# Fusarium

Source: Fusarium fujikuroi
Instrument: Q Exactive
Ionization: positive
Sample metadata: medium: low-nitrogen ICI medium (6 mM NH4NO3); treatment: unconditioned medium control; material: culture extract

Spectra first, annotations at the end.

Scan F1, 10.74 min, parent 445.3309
>20%:
445.3311 [C28H45O4+ precursor] 428.3243 427.3208 [C28H43O3+] 356.2664 355.2632 [C24H35O2+] 337.2527 319.2428 245.1537 [C16H21O2+] 213.1643 [C16H21+] 127.0758 [C7H11O2+]
5-20%:
338.2556 227.1432 [C16H19O+] 101.0605 [C5H9O2+] 73.0658 [C4H9O+]
Scan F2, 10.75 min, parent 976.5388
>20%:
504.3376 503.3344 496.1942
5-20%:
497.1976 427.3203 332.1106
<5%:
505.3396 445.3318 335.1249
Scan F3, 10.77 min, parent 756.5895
>20%:
390.2772 [C20H41NO4P+] 368.3242 367.3206 [C23H43O3+] 95.0864 [C7H11+] 83.0863 [C6H11+] 81.0708 [C6H9+]
5-20%:
398.2414 292.3001 [C20H38N+] 121.1015 [C9H13+] 109.1019 [C8H13+] 97.1020 [C7H13+] 69.0710 [C5H9+] 67.0552 [C5H7+] 57.0710 [C4H9+]
Scan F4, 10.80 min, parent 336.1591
>20%:
336.1591 [C21H22NO3+ precursor] 209.1330 [C16H17+] 121.0654 [C8H9O+] 105.0706 [C8H9+] 101.0606 [C5H9O2+] 71.0866 [C5H11+]
5-20%:
319.2426 308.1654 [C20H22NO2+] 253.1230 [C17H17O2+] 227.1442 [C16H19O+] 185.1328 [C14H17+] 129.0551 [C6H9O3+] 117.0550 [C5H9O3+] 115.0756 [C6H11O2+]
Scan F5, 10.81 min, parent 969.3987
>20%:
497.1975 496.1940 332.1105 [C15H19NNaO6+]
5-20%:
503.3340 489.2018 445.3309 427.3208 335.1259
<5%:
490.2040 453.2239 436.1723 418.1629 355.2634 352.1511
Scan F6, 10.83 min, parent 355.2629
>20%:
355.2632 [C24H35O2+ precursor] 121.0653 [C8H9O+] 105.0705 [C8H9+]
5-20%:
308.9000 213.1641 [C16H21+] 213.1281 [C15H17O+] 185.1328 [C14H17+] 159.1167 [C12H15+] 157.1009 [C12H13+] 147.1172 [C11H15+] 107.0861 [C8H11+] 100.1129 95.0865 [C7H11+] 81.0707 [C6H9+]
Scan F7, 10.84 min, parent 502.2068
>20%:
486.3579 364.1543 [C22H22NO4+] 346.1441 [C19H22O6+•] 336.1602 [C21H22NO3+] 318.1492 [C21H20NO2+] 265.1227 [C18H17O2+] 263.1069 [C18H15O2+] 239.1067 [C16H15O2+] 237.1279 [C17H17O+] 213.1274 [C15H17O+] 211.1118 [C15H15O+] 185.1327 [C14H17+] 170.0448 [C7H8NO4+] 154.0499 [C7H8NO3+]
Scan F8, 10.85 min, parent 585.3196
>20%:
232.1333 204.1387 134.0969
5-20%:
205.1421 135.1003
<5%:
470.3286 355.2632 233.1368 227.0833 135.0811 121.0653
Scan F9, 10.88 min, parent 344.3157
>20%:
300.2899 [C18H38NO2+] 282.2792 [C18H36NO+] 88.0765 [C4H10NO+] 60.0455 [C2H6NO+]
5-20%:
344.3157 [C20H42NO3+ precursor] 326.3053 [C20H40NO2+] 301.2933 283.2827 270.2791 [C17H36NO+]
<5%:
264.2685 [C18H34N+] 252.2684 [C17H34N+] 165.0912 95.0863 83.0864
Scan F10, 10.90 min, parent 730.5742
>20%:
367.3207 [C23H43O3+] 340.2933 339.2898 [C21H39O3+] 95.0864 [C7H11+] 83.0864 [C6H11+] 81.0708 [C6H9+] 69.0709 [C5H9+]
5-20%:
392.2917 [C20H43NO4P+] 294.3156 [C20H40N+] 135.1173 [C10H15+] 121.1016 [C9H13+] 109.1017 [C8H13+] 97.1019 [C7H13+] 67.0552 [C5H7+]
Scan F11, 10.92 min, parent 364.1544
>20%:
364.1530 [C22H22NO4+ precursor] 318.1483 [C21H20NO2+] 288.1382 [C20H18NO+] 281.1180 [C18H17O3+] 239.1066 [C16H15O2+] 233.0809 [C13H13O4+] 160.0883 [C11H12O+•] 115.0760 [C6H11O2+] 105.0705 [C8H9+]
5-20%:
346.1432 [C22H20NO3+] 336.1588 [C21H22NO3+] 263.1070 [C18H15O2+] 213.1282 [C15H17O+] 170.0447 [C7H8NO4+]
Scan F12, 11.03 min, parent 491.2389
>20%:
346.1434 [C22H20NO3+] 336.1598 [C18H24O6+•] 319.1285 [C16H19N2O5+] 318.1491 [C18H22O5+•] 301.1479 300.1377 [C18H20O4+•] 265.1227 [C18H17O2+] 263.1065 [C18H15O2+] 239.1068 [C16H15O2+] 237.1275 [C17H17O+] 213.1276 [C15H17O+] 211.1123 [C15H15O+] 185.1328 [C14H17+] 157.1013 [C12H13+]
Scan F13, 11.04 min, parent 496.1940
>20%:
496.1944 [C25H31NNaO8+ precursor] 332.1107 [C15H19NNaO6+]
5-20%:
436.1724 [C23H27NNaO6+] 418.1626 [C23H25NNaO5+] 401.1352 355.2645 342.0941 [C16H17NNaO6+] 335.1268 [C19H20NaO4+] 333.1138 267.1348 [C16H20NaO2+] 209.1173 [C12H17O3+] 154.0476 [C5H9NNaO3+] 105.0707 [C8H9+]
<5%:
419.1649
Scan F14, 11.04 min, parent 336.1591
>20%:
105.0706 [C8H9+]
5-20%:
336.1595 [C21H22NO3+ precursor] 263.1057 253.1212 211.1125 [C15H15O+] 121.0649 [C8H9O+] 115.0755 [C6H11O2+] 106.0735 101.0605 [C5H9O2+] 97.1020 [C7H13+] 73.0656 [C4H9O+]
<5%:
318.1474 308.1625 185.1328 [C14H17+]
Scan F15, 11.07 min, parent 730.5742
>20%:
367.3207 [C23H43O3+] 340.2932 339.2896 [C21H39O3+] 97.1020 [C7H13+] 95.0864 [C7H11+] 83.0864 [C6H11+] 81.0708 [C6H9+] 69.0710 [C5H9+]
5-20%:
392.2927 [C20H43NO4P+] 294.3158 [C20H40N+] 135.1172 [C10H15+] 121.1017 [C9H13+] 109.1018 [C8H13+] 67.0553 [C5H7+]
Scan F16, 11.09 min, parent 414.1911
>20%:
336.1597 [C21H22NO3+] 318.1486 [C21H20NO2+] 241.1225 [C16H17O2+] 240.1103 239.1067 [C16H15O2+] 233.0805 [C13H13O4+] 213.1276 [C15H17O+] 211.1121 [C15H15O+] 185.1328 [C14H17+] 181.0499 [C9H9O4+] 170.0450 [C7H8NO4+] 105.0705 [C8H9+]
5-20%:
265.1232 [C18H17O2+] 157.1014 [C12H13+]
Scan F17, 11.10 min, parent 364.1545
>20%:
364.1553 [C22H22NO4+ precursor] 336.1600 [C21H22NO3+] 331.2270 318.1484 [C21H20NO2+] 313.2165 281.1161 265.1233 [C18H17O2+] 263.1073 [C18H15O2+] 239.1067 [C16H15O2+] 213.1279 [C15H17O+] 177.0914 [C11H13O2+] 160.0885 [C11H12O+•] 115.0759 [C6H11O2+] 105.0705 [C8H9+]
Scan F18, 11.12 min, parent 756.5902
>20%:
368.3242 367.3208 [C23H43O3+] 95.0863 [C7H11+] 83.0864 [C6H11+] 81.0708 [C6H9+]
5-20%:
390.2774 [C20H41NO4P+] 292.3004 [C20H38N+] 135.1173 [C10H15+] 121.1016 [C9H13+] 109.1017 [C8H13+] 97.1019 [C7H13+] 69.0709 [C5H9+] 67.0554 [C5H7+] 57.0710 [C4H9+]
Scan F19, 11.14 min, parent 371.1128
>20%:
369.0606 354.1056 353.1020 [C20H17O6+] 338.0786 [C19H14O6+•] 329.1022 [C18H17O6+] 173.1328
5-20%:
355.2635 339.0823 330.1048 327.1230 [C19H19O5+] 325.1080 [C19H17O5+] 105.0706 [C8H9+] 101.0606 [C5H9O2+] 89.0605 [C4H9O2+]
Scan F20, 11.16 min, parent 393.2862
>20%:
377.2625 376.2594 [C21H34N3O3+]
5-20%:
149.0235 [C8H5O3+]
<5%:
378.2656

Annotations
F1 (445.3309): Ion formula probably C28H45O4+. Confidence 0.89.
F2 (976.5388): Unassigned.
F3 (756.5895): C43H83NO7P+; most likely C43H82NO7P as [M+H]+. No structure assigned.
F4 (336.1591): The ion is C21H22NO3+.
F5 (969.3987): C50H62N2NaO16+; most likely C25H31NO8 as [2M+Na]+. No structure assigned. Another ion of the same compound would help confirm this.
F6 (355.2629): The ion is C24H35O2+. Possibly formed in the source. Confidence 1.00.
F7 (502.2068): C26H32NO9+; most likely C26H31NO9 as [M+H]+. No structure assigned. Confidence 0.94.
F8 (585.3196): No confident match or formula.
F9 (344.3157): The ion is C20H42NO3+. Confidence 0.98.
F10 (730.5742): The ion is C41H81NO7P+. Confidence 1.00.
F11 (364.1544): Ion formula probably C22H22NO4+.
F12 (491.2389): C25H35N2O8+; most likely C25H31NO8 as [M+NH4]+. No structure assigned. Confidence 0.96.
Ranked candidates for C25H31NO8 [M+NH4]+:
CC=C(C=C(C)C=C(C)C=CC=C(C)C(=O)C12OC1C(O)(CCOC(C)=O)NC2=O)C(=O)OC (in silico) 12%
not listed 88%
F13 (496.1940): C25H31NNaO8+; most likely C25H31NO8 as [M+Na]+. No structure assigned. Confidence 0.95.
F14 (336.1591): The ion is C21H22NO3+.
F15 (730.5742): The ion is C41H81NO7P+.
F16 (414.1911): C23H28NO6+; most likely C23H27NO6 as [M+H]+. No structure assigned. Confidence 0.94.
F17 (364.1545): Ion formula probably C22H22NO4+. Confidence 0.79.
F18 (756.5902): C43H83NO7P+; most likely C43H82NO7P as [M+H]+. No structure assigned.
F19 (371.1128): The ion is C20H19O7+. Confidence 0.99.
F20 (393.2862): Ion formula probably C21H37N4O3+. Confidence 0.64.
Ranked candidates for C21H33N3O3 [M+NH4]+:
CC(C)(C)C(=O)Nc1cc(NC(=O)C(C)(C)C)cc(NC(=O)C(C)(C)C)c1 25%
not listed 75%
